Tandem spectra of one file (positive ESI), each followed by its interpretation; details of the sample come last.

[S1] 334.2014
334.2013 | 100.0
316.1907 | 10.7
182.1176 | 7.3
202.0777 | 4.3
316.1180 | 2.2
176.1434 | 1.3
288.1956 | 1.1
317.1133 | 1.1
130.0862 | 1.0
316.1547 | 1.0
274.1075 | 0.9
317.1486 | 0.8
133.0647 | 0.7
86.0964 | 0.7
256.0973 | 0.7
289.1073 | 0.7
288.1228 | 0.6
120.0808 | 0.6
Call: Ion C19H28NO4+, likely [M+H]+ of C19H27NO4; structure open. Confidence 0.93. Eluted at 216 s.
Structure candidates for C19H27NO4 [M+H]+, most likely first: Drotebanol, COc1ccc2c(c1OC)C13CCN(C)C(C2)C1(O)CCC(O)C3 (0.31); C=C1CC(O)C2C(OC(=O)C2N2CCCCC2)C2C(C)C(=O)CC12 (0.06); something else (0.63)

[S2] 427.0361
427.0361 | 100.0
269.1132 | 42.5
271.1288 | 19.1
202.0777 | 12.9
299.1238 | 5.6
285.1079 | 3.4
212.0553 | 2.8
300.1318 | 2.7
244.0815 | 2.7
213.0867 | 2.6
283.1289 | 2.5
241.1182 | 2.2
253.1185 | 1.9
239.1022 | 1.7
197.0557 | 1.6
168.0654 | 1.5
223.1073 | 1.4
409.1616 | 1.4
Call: No confident match or formula. Eluted at 130 s.

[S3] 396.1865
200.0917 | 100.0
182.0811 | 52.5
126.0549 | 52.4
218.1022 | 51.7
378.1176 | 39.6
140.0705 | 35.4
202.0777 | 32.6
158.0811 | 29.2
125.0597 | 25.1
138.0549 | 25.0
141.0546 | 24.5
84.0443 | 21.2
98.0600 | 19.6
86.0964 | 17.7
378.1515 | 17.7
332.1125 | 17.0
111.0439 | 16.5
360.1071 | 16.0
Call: Peaks explained: 200.0917 C9H14NO4+, 182.0811 C9H12NO3+, 126.0549 C6H8NO2+. Ion C16H30NO10+, likely [M+H]+ of C16H29NO10; structure open. Confidence 0.92. Eluted at 147 s.

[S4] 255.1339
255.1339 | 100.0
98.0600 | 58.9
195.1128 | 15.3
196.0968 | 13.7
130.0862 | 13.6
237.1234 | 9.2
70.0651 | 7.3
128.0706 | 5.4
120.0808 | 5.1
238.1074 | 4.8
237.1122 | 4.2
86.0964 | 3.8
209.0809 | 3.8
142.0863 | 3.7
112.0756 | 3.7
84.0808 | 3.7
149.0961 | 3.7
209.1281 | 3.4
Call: Assigned ions: 237.1234 C12H17N2O3+, 196.0968 C10H14NO3+, 195.1128 C10H15N2O2+, 130.0862 C6H12NO2+, 98.0600 C5H8NO+, 70.0651 C4H8N+. Composition C12H19N2O4+; not identified further. Confidence 0.99. Eluted at 155 s.

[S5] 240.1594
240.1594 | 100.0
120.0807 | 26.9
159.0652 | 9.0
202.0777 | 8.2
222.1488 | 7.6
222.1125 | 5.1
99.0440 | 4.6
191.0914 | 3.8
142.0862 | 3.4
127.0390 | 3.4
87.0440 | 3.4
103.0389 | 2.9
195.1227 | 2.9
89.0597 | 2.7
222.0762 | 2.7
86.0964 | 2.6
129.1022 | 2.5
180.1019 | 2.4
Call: Peaks explained: 222.1488 C13H20NO2+, 142.0862 C7H12NO2+, 120.0807 C8H10N+, 99.0440 C5H7O2+. Composition C13H22NO3+; not identified further. Confidence 1.00. Eluted at 122 s.

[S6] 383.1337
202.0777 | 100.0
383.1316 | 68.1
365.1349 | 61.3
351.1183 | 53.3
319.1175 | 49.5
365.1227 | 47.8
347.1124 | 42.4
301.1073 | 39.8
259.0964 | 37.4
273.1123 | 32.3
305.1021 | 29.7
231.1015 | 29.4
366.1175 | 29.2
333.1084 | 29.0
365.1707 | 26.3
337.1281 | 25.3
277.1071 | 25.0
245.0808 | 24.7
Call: Ion C18H23O9+, likely [M+H]+ of C18H22O9; structure open. Confidence 0.91. Eluted at 198 s.

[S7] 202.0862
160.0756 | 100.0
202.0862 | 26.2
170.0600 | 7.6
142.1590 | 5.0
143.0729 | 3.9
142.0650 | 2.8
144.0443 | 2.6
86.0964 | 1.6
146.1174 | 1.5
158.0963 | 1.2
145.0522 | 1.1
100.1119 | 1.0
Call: Composition C12H12NO2+; not identified further. Class: Indoles and derivatives. Confidence 1.00. Eluted at 216 s.

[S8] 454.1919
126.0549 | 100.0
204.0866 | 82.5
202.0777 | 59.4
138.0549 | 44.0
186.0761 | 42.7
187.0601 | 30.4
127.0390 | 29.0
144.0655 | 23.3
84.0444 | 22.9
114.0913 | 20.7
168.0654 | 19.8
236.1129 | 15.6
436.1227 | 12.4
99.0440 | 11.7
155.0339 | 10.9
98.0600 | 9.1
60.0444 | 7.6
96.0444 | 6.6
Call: Fragments: 204.0866 C8H14NO5+, 126.0549 C6H8NO2+. Ion C18H32NO12+, likely [M+H]+ of C18H31NO12; structure open. Confidence 0.97. Eluted at 157 s.

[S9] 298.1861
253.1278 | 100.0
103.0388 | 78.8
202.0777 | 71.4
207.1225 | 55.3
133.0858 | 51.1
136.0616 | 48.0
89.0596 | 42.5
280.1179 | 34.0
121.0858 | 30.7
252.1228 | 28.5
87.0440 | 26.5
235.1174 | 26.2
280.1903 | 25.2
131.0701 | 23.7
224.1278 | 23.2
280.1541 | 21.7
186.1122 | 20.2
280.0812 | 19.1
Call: Main product ions: 253.1278 C10H21O7+, 103.0388 C4H7O3+. Composition C12H28NO7+; not identified further. Confidence 0.96. Eluted at 141 s.

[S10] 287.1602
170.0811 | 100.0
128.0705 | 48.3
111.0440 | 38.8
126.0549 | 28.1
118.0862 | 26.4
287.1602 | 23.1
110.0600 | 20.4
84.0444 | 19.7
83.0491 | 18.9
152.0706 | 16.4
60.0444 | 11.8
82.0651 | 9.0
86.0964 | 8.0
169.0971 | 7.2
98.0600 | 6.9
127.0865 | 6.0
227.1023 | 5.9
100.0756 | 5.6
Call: Composition C13H23N2O5+; not identified further. Confidence 0.98. Eluted at 128 s.

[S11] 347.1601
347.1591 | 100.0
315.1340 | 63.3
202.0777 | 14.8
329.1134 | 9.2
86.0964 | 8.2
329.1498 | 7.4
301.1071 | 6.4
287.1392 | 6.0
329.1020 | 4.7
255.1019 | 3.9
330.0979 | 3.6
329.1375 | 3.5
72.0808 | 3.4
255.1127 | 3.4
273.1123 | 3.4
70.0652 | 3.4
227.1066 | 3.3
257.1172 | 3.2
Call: Main product ions: 329.1498 C18H21N2O4+, 315.1340 C17H19N2O4+, 86.0964 C5H12N+. Formula C18H22N2O5 ([M+H]+), rings plus double bonds: 9. No structure assigned. Eluted at 179 s.

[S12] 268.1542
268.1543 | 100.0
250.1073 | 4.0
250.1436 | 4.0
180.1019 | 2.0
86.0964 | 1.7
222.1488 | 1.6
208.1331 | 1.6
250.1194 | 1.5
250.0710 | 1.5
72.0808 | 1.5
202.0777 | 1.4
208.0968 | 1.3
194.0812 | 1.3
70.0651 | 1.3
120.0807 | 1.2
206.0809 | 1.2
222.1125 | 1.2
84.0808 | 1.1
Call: Fragment formulas: 250.1436 C14H20NO3+, 222.1488 C13H20NO2+, 180.1019 C10H14NO2+, 86.0964 C5H12N+. Composition C14H22NO4+; not identified further. Confidence 0.98. Eluted at 126 s.

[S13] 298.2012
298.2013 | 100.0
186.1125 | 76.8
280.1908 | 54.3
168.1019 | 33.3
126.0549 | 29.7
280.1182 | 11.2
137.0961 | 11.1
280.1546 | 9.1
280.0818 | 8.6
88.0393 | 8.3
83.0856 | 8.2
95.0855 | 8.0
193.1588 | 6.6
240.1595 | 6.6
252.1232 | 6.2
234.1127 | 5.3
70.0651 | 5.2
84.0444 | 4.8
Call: Fragment formulas: 280.1908 C16H26NO3+, 186.1125 C9H16NO3+, 168.1019 C9H14NO2+, 137.0961 C9H13O+, 126.0549 C6H8NO2+, 88.0393 C3H6NO2+. Composition C16H28NO4+; not identified further. Confidence 1.00. Eluted at 125 s.

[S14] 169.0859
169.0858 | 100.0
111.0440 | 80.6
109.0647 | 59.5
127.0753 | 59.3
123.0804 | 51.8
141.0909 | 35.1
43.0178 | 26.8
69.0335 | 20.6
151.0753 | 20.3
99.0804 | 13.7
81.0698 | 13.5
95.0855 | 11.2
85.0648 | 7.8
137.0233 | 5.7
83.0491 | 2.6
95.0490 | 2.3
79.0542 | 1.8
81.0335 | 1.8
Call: Unknown. Eluted at 207 s.

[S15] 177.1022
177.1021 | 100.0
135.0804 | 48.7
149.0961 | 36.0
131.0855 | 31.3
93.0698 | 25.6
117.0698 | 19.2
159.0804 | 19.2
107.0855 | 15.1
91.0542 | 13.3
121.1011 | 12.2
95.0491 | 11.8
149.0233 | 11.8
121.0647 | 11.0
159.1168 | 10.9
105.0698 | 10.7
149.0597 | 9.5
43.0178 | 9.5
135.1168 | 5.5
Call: Composition C10H13N2O+; not identified further. Confidence 0.99. Eluted at 216 s.

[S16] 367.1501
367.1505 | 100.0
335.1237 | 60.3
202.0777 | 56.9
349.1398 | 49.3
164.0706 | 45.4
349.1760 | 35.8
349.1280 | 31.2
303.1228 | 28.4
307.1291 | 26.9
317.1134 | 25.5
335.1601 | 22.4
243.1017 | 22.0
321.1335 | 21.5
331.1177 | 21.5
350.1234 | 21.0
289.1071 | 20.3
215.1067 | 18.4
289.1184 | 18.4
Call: Ion C17H23N2O7+, likely [M+H]+ of C17H22N2O7; structure open. Confidence 0.81. Eluted at 212 s.

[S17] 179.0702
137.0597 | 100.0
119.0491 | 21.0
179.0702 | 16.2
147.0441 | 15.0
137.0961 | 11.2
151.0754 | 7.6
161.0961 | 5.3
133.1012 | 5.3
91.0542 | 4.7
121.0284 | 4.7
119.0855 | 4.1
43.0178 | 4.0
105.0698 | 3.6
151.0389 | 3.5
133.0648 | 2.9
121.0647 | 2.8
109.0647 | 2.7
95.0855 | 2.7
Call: Peaks explained: 137.0597 C8H9O2+, 119.0491 C8H7O+. Composition C10H11O3+; not identified further. Confidence 1.00. Eluted at 121 s.

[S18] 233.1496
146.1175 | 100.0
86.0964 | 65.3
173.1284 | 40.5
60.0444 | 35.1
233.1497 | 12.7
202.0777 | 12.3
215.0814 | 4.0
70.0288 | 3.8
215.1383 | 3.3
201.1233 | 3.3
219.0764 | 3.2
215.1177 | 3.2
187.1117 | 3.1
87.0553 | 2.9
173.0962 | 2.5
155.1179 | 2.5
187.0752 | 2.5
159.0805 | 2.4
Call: Fragments: 215.1383 C10H19N2O3+, 201.1233 C9H17N2O3+, 173.1284 C8H17N2O2+, 146.1175 C7H16NO2+, 86.0964 C5H12N+, 60.0444 C2H6NO+. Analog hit: Serylleucine | CC(C)CC(NC(=O)C(N)CO)C(=O)O | [M+H]+ | delta +14.0157 | +CH2. Likely C10H20N2O4, observed as [M+H]+. Likely change: one more CH2 (methylated form or homolog). The formula is firmer than the structure. Eluted at 181 s.

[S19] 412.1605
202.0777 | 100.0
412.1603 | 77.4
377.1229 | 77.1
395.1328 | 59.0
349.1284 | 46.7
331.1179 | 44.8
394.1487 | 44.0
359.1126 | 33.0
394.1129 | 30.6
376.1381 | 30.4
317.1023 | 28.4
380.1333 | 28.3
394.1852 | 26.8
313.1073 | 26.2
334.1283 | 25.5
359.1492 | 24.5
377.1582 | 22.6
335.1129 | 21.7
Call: Fragments: 395.1328 C19H23O9+, 394.1487 C19H24NO8+, 377.1229 C19H21O8+, 359.1126 C19H19O7+, 349.1284 C18H21O7+, 331.1179 C18H19O6+. Composition C19H26NO9+; not identified further. Confidence 1.00. Eluted at 212 s.

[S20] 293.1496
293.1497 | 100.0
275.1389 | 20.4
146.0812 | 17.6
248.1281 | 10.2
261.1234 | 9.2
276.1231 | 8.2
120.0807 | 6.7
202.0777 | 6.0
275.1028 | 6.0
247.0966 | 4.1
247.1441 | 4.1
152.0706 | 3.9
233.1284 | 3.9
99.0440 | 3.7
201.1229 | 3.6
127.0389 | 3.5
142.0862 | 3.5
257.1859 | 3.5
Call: No confident match or formula. Eluted at 194 s.

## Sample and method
Source given for the study: environmental samples
Preparation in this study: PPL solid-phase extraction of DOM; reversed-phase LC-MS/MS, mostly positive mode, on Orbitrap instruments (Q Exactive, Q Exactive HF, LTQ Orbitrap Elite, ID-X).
Run details: method: laboratory 19; extract: PPL solid-phase extraction; material: marine dissolved organic matter, PPL extract
Dataset: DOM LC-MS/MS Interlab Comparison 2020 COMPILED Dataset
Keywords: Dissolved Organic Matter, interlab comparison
